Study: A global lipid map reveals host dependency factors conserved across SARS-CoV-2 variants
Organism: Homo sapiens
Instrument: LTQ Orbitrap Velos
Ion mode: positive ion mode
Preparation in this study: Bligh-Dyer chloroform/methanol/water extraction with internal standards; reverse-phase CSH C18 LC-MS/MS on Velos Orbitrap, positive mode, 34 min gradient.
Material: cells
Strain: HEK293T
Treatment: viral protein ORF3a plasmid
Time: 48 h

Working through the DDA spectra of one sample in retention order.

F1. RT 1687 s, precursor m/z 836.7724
563.505 100 C36H67O4+
537.489 37 C34H65O4+
551.505 35 C35H67O4+
577.521 32 C37H69O4+
95.086 22 C7H11+
549.489 21 C35H65O4+
565.521 16 C36H69O4+
591.536 14 C38H71O4+
239.238 14 C16H31O+
109.101 14 C8H13+
535.474 10 C34H63O4+
97.101 10 C7H13+
123.117 9 C9H15+
313.275 7 C19H37O3+
265.254 7 C18H33O+
135.117 7 C10H15+
121.102 7 C9H13+
251.238 6 C17H31O+
137.133 6 C10H17+
225.222 5 C15H29O+
111.117 5 C8H15+
149.133 4
151.149 3
523.474 3
237.222 3
[M+NH4]+ of TG 49:1, C52H98O6 (rule-based lipid annotation).

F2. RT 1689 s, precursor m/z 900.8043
577.522 100 C37H69O4+
883.705 54
579.548 23
601.522 21 C39H69O4+
627.512 21
842.900 13
599.511 10
605.523 9
865.789 9
603.563 6
339.319 4
629.583 4
271.232 4
575.504 3
289.263 3
Likely formula C57H102O6 ([M+NH4]+, ion C57H106NO6+). Likely class: Glycerolipids.

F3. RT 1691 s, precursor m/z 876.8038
577.521 100 C37H69O4+
603.536 46 C39H71O4+
265.253 15 C18H33O+
95.086 12 C7H11+
109.102 9 C8H13+
97.101 7 C7H13+
239.237 6 C16H31O+
549.488 5 C35H65O4+
135.117 5 C10H15+
121.101 4 C9H13+
123.117 3
triacylglycerol; TG 52:2; C55H102O6; [M+NH4]+. Sum composition; the individual chains are not resolved.

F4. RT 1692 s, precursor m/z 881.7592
881.761 100 precursor
599.504 20
577.521 19 C37H69O4+
625.519 9 C39H70NaO4+
603.537 9 C39H71O4+
600.507 5
578.525 5
97.974 5
626.523 3
265.254 3 C18H33O+
604.540 3
98.085 2
95.088 1
239.238 1 C16H31O+
109.104 1
571.471 1 C35H64NaO4+
549.489 1
305.247 1
97.103 1
627.535 1
247.243 1
Likely formula C55H102O6 ([M+Na]+, ion C55H102NaO6+). Likely class: Glycerolipids.

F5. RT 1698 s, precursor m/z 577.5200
577.521 100 precursor
95.086 67 C7H11+
109.102 44 C8H13+
97.101 35 C7H13+
265.253 24 C18H33O+
135.117 23 C10H15+
121.102 23 C9H13+
123.117 22 C9H15+
239.238 18 C16H31O+
111.117 14 C8H15+
149.133 12 C11H17+
247.243 11 C18H31+
137.133 9 C10H17+
107.086 7 C8H11+
93.070 6 C7H9+
151.149 6 C11H19+
165.164 6 C12H21+
163.149 4 C12H19+
125.133 3 C9H17+
221.227 3 C16H29+
153.128 3 C10H17O+
99.081 3 C6H11O+
139.112 2
111.081 2
Composition C37H69O4+; not identified further. Likely class: Glycerolipids.

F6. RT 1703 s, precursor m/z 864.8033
565.520 100 C36H69O4+
577.520 99 C37H69O4+
591.536 92 C38H71O4+
95.086 22 C7H11+
109.101 19 C8H13+
265.253 16 C18H33O+
97.101 13 C7H13+
239.237 13 C16H31O+
563.504 13 C36H67O4+
605.550 11 C39H73O4+
123.117 11 C9H15+
111.117 7 C8H15+
135.117 6 C10H15+
137.133 6 C10H17+
121.101 6 C9H13+
247.243 6 C18H31+
593.551 5 C38H73O4+
549.487 5
537.490 4 C34H65O4+
151.148 4
327.291 3
165.164 3
Lipid: TG 51:1 (C54H102O6, [M+NH4]+). Only the total of carbons and double bonds is known.

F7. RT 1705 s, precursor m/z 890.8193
591.537 100 C38H71O4+
603.536 37 C39H71O4+
577.520 23 C37H69O4+
617.552 21 C40H73O4+
95.086 17 C7H11+
265.254 17 C18H33O+
109.101 13 C8H13+
97.101 12 C7H13+
123.117 7 C9H15+
121.102 7 C9H13+
135.117 7 C10H15+
111.117 6 C8H15+
563.502 6
247.243 5 C18H31+
605.550 4 C39H73O4+
149.133 4 C11H17+
137.133 4
339.290 4
619.568 4
279.269 3
98.862 3
[M+NH4]+ of TG 53:2, C56H104O6 (rule-based lipid annotation). Only the total of carbons and double bonds is known.

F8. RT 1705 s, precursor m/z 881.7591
881.760 100 precursor
599.503 12 C37H68NaO4+
577.521 11 C37H69O4+
625.519 8 C39H70NaO4+
603.537 7 C39H71O4+
597.487 4 C37H66NaO4+
97.972 4
575.505 3 C37H67O4+
605.551 2
627.534 2 C39H72NaO4+
579.537 2 C37H71O4+
601.518 2 C37H70NaO4+
265.254 1 C18H33O+
95.086 1 C7H11+
239.238 1 C16H31O+
551.505 1 C35H67O4+
109.101 1 C8H13+
339.290 1 C21H39O3+
97.978 1
313.275 1 C19H37O3+
97.101 1 C7H13+
573.488 1
121.102 1 C9H13+
123.117 1 C9H15+
247.243 1 C18H31+
Likely formula C55H102O6 ([M+Na]+, ion C55H102NaO6+). Likely class: Glycerolipids.

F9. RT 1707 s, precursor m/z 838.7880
565.521 100 C36H69O4+
551.505 49 C35H67O4+
537.489 25 C34H65O4+
95.086 16 C7H11+
579.536 14 C37H71O4+
239.238 12 C16H31O+
109.101 12 C8H13+
123.117 7 C9H15+
97.101 7 C7H13+
593.551 7 C38H73O4+
137.133 4 C10H17+
93.081 4
111.117 4 C8H15+
279.269 3
[M+NH4]+ of TG 49:0, C52H100O6 (rule-based lipid annotation). Sum composition; the individual chains are not resolved.

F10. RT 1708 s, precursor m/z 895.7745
895.775 100 precursor
591.536 12
613.518 11 C38H70NaO4+
599.502 5 C37H68NaO4+
639.534 5 C40H72NaO4+
577.520 4
617.552 4
603.536 4
625.518 4 C39H70NaO4+
589.520 3
611.503 2 C38H68NaO4+
605.552 2 C39H73O4+
627.534 2 C39H72NaO4+
265.253 2 C18H33O+
95.088 1
585.486 1 C36H66NaO4+
563.504 1
109.104 1
592.539 1
97.103 1
614.521 1
135.119 1
121.103 1
111.119 1
123.119 1
239.238 1 C16H31O+
247.242 1 C18H31+
Likely formula C56H104O6 ([M+Na]+, ion C56H104NaO6+). Likely class: Glycerolipids.

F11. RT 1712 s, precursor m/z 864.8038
591.536 100 C38H71O4+
565.520 67 C36H69O4+
577.520 63 C37H69O4+
563.505 51 C36H67O4+
579.536 29 C37H71O4+
95.086 24 C7H11+
605.552 15 C39H73O4+
109.101 15 C8H13+
239.238 13 C16H31O+
97.101 13 C7H13+
551.505 12 C35H67O4+
265.253 12 C18H33O+
123.117 11 C9H15+
135.117 7 C10H15+
137.133 7 C10H17+
121.102 7 C9H13+
111.117 6 C8H15+
253.254 6 C17H33O+
251.239 5 C17H31O+
267.269 5 C18H35O+
593.552 5 C38H73O4+
151.148 4 C11H19+
247.243 4
313.275 4
619.569 4
149.133 3
Level 3: TG 51:1 | C54H102O6 | [M+NH4]+.

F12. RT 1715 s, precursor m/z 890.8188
591.536 100 C38H71O4+
589.521 46 C38H69O4+
605.552 44 C39H73O4+
617.552 35 C40H73O4+
603.536 34 C39H71O4+
95.086 27 C7H11+
577.521 26 C37H69O4+
109.101 22 C8H13+
265.254 21 C18H33O+
97.101 16 C7H13+
135.117 15 C10H15+
121.101 15 C9H13+
123.117 10 C9H15+
339.290 9 C21H39O3+
619.568 8 C40H75O4+
111.117 8 C8H15+
593.550 8 C38H73O4+
149.133 8 C11H17+
251.237 7 C17H31O+
239.238 7 C16H31O+
579.537 7 C37H71O4+
137.132 6 C10H17+
247.242 6 C18H31+
279.269 6 C19H35O+
341.307 6 C21H41O3+
151.149 5 C11H19+
565.516 5
98.863 5
Level 3: TG 53:2 | C56H104O6 | [M+NH4]+. Sum composition; the individual chains are not resolved.
